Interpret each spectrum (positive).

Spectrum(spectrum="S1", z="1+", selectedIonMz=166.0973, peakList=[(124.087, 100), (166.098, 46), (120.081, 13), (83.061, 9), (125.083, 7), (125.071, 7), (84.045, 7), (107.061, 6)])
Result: Ion C8H12N3O+, likely [M+H]+ of C8H11N3O; structure open. RT = 4.5 min.
Peaks:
83.061 C4H7N2+ (C4H5NO lost)
84.045 C4H6NO+ (C4H6N2 lost)
107.061 C6H7N2+ (C2H5NO lost)
124.087 C6H10N3+ (C2H2O lost)
125.071 C6H9N2O+ (C2H3N lost)
166.098 C8H12N3O+ precursor
Structure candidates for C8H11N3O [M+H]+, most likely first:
N-(2,5-dimethylpyrimidin-4-yl)acetamide, CC(=O)Nc1nc(C)ncc1C (in silico): 0.09
CC(=O)Nc1cnc(C)nc1C (in silico): 0.04
CC(=O)Nc1nc(C)cnc1C (in silico): 0.04
other: 0.83

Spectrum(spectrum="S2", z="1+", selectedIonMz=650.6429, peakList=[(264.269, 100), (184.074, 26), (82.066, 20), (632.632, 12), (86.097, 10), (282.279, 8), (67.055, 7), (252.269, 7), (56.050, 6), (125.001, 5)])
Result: Lipid: Cer 18:1;O2/24:0 (C42H83NO3, [M+H]+). RT = 4.6 min.
Peaks:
56.050 C3H6N+
67.055 C5H7+
82.066 C5H8N+
252.269 C17H34N+
264.269 C18H34N+

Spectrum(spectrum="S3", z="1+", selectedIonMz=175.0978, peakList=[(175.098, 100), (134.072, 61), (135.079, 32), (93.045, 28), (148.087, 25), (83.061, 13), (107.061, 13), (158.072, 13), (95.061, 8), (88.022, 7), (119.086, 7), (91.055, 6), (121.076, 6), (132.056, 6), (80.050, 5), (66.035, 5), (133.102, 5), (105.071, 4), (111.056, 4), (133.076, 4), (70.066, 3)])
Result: Composition C9H11N4+; not identified further. RT = 4.6 min.
Peaks:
66.035 C4H4N+
70.066 C4H8N+
80.050 C5H6N+ (C4H5N3 lost)
83.061 C4H7N2+ (C5H4N2 lost)
91.055 C7H7+ (C2H4N4 lost)
93.045 C5H5N2+ (C4H6N2 lost)
95.061 C5H7N2+ (C4H4N2 lost)
107.061 C6H7N2+ (C3H4N2 lost)
121.076 C7H9N2+ (C2H2N2 lost)
132.056 C7H6N3+ (C2H5N lost)
133.076 C8H9N2+ (CH2N2 lost)
134.072 C7H8N3+ (C2H3N lost)
135.079 C7H9N3+•
148.087 C8H10N3+ (HCN lost)
158.072 C9H8N3+ (NH3 lost)
175.098 C9H11N4+ precursor

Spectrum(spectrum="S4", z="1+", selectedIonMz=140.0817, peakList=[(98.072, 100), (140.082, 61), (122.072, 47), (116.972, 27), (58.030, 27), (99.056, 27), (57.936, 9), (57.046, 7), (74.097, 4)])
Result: Composition C6H10N3O+; not identified further. RT = 4.6 min.
Peaks:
57.046 C2H5N2+ (C4H5NO lost)
58.030 C2H4NO+ (C4H6N2 lost)
98.072 C4H8N3+ (C2H2O lost)
99.056 C4H7N2O+ (C2H3N lost)
122.072 C6H8N3+ (H2O lost)
140.082 C6H10N3O+ precursor

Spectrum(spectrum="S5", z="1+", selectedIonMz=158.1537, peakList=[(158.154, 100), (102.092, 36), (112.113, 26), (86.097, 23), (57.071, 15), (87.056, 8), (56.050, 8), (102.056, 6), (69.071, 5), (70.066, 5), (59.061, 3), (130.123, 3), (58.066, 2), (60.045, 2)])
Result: Ion C9H20NO+, likely [M+H]+ of C9H19NO; structure open. RT = 4.6 min.
Peaks:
56.050 C3H6N+
57.071 C4H9+
58.066 C3H8N+
60.045 C2H6NO+ (C7H14 lost)
69.071 C5H9+ (C4H11NO lost)
70.066 C4H8N+ (C5H12O lost)
86.097 C5H12N+ (C4H8O lost)
102.092 C5H12NO+ (C4H8 lost)
112.113 C7H14N+ (C2H6O lost)
130.123 C7H16NO+ (C2H4 lost)
158.154 C9H20NO+ precursor

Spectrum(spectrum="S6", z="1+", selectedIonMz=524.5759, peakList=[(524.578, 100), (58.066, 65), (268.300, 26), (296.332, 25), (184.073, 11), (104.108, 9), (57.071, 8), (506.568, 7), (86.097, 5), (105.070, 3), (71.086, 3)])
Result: Composition C35H74NO+; not identified further. RT = 4.6 min.
Peaks:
57.071 C4H9+
58.066 C3H8N+
71.086 C5H11+
86.097 C5H12N+
104.108 C5H14NO+
268.300 C18H38N+
296.332 C20H42N+
506.568 C35H72N+ (H2O lost)
524.578 C35H74NO+ precursor

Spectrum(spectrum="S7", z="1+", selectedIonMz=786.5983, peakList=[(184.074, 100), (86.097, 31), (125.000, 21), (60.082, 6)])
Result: [M+H]+ of PC 36:2, C44H84NO8P (rule-based lipid annotation). RT = 4.6 min.
Peaks:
60.082 C3H10N+
86.097 C5H12N+
125.000 C2H6O4P+
184.074 C5H15NO4P+

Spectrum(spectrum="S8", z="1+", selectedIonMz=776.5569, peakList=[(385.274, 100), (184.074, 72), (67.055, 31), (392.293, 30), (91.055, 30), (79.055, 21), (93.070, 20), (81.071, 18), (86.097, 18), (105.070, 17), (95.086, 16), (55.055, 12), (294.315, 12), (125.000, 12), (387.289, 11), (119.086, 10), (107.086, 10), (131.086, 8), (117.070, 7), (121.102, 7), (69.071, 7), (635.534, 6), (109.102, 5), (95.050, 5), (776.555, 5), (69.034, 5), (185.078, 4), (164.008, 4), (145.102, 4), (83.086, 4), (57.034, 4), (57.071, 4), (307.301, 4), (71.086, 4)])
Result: Composition C45H79NO7P+; not identified further. Likely class: Glycerophospholipids. RT = 4.6 min.
Peaks:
55.055 C4H7+
57.034 C3H5O+
57.071 C4H9+
67.055 C5H7+
69.034 C4H5O+
69.071 C5H9+
71.086 C5H11+
79.055 C6H7+
81.071 C6H9+
83.086 C6H11+
86.097 C5H12N+
91.055 C7H7+
93.070 C7H9+
95.050 C6H7O+
95.086 C7H11+
105.070 C8H9+
107.086 C8H11+
109.102 C8H13+
117.070 C9H9+
119.086 C9H11+
121.102 C9H13+
125.000 C2H6O4P+
131.086 C10H11+
145.102 C11H13+
184.074 C5H15NO4P+
307.301 C21H39O+
392.293 C20H43NO4P+
776.555 C45H79NO7P+ precursor

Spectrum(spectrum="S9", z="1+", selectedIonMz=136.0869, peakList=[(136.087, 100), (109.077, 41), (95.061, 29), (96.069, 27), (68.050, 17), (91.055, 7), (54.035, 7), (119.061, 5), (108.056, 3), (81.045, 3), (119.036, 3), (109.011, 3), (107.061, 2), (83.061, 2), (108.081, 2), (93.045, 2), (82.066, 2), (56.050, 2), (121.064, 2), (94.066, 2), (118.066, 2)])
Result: Composition C7H10N3+; not identified further. RT = 4.6 min.
Peaks:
54.035 C3H4N+ (C4H6N2 lost)
56.050 C3H6N+ (C4H4N2 lost)
68.050 C4H6N+ (C3H4N2 lost)
81.045 C4H5N2+ (C3H5N lost)
82.066 C5H8N+ (C2H2N2 lost)
83.061 C4H7N2+ (C3H3N lost)
93.045 C5H5N2+ (C2H5N lost)
94.066 C6H8N+ (CH2N2 lost)
95.061 C5H7N2+ (C2H3N lost)
107.061 C6H7N2+ (CH3N lost)
108.056 C5H6N3+ (C2H4 lost)
109.077 C6H9N2+ (HCN lost)
119.061 C7H7N2+ (NH3 lost)
136.087 C7H10N3+ precursor

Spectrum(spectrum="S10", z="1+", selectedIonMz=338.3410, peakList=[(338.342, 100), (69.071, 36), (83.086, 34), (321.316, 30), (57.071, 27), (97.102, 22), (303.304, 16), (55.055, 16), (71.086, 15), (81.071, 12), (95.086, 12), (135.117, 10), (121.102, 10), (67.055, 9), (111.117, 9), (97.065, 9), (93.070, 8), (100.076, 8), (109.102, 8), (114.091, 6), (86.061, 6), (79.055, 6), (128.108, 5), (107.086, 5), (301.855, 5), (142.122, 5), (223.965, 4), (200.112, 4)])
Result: C22H43NO, seen as [M+H]+: FA 22:1 amide. Belongs to fatty acid amide. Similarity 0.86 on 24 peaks. RT = 4.5 min.
Peaks:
55.055 C4H7+
57.071 C4H9+
67.055 C5H7+
69.071 C5H9+
71.086 C5H11+
79.055 C6H7+
81.071 C6H9+
83.086 C6H11+
86.061 C4H8NO+
93.070 C7H9+
95.086 C7H11+
97.065 C6H9O+
97.102 C7H13+
100.076 C5H10NO+
107.086 C8H11+
109.102 C8H13+
111.117 C8H15+
114.091 C6H12NO+
121.102 C9H13+
128.108 C7H14NO+
135.117 C10H15+
142.122 C8H16NO+
321.316 C22H41O+ (NH3 lost)
338.342 C22H44NO+ precursor

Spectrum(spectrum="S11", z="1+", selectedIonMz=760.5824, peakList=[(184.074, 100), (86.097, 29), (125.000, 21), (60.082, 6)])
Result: PC 34:1, C42H82NO8P, [M+H]+; phosphatidylcholine by its class-specific fragments. RT = 4.6 min.
Peaks:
60.082 C3H10N+
86.097 C5H12N+
125.000 C2H6O4P+
184.074 C5H15NO4P+

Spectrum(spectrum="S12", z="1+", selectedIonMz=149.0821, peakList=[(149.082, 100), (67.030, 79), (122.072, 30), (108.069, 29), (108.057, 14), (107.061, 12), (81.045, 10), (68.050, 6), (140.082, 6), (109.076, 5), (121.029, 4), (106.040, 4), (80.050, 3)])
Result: Composition C7H9N4+; not identified further. RT = 4.6 min.
Peaks:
67.030 C3H3N2+ (C4H6N2 lost)
68.050 C4H6N+ (C3H3N3 lost)
80.050 C5H6N+ (C2H3N3 lost)
81.045 C4H5N2+ (C3H4N2 lost)
106.040 C5H4N3+ (C2H5N lost)
107.061 C6H7N2+ (CH2N2 lost)
108.057 C5H6N3+ (C2H3N lost)
108.069 C6H8N2+•
109.076 C6H9N2+ (CN2 lost)
122.072 C6H8N3+ (HCN lost)
149.082 C7H9N4+ precursor

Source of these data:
Source: Mus musculus
MS platform: Q Exactive Plus
Treatment: uninfected control
Method: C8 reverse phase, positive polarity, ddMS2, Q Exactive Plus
Health: healthy
Material: plasma
Extract: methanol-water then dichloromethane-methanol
Latitude and longitude as deposited: 35.19 N, 97.44 W
Project: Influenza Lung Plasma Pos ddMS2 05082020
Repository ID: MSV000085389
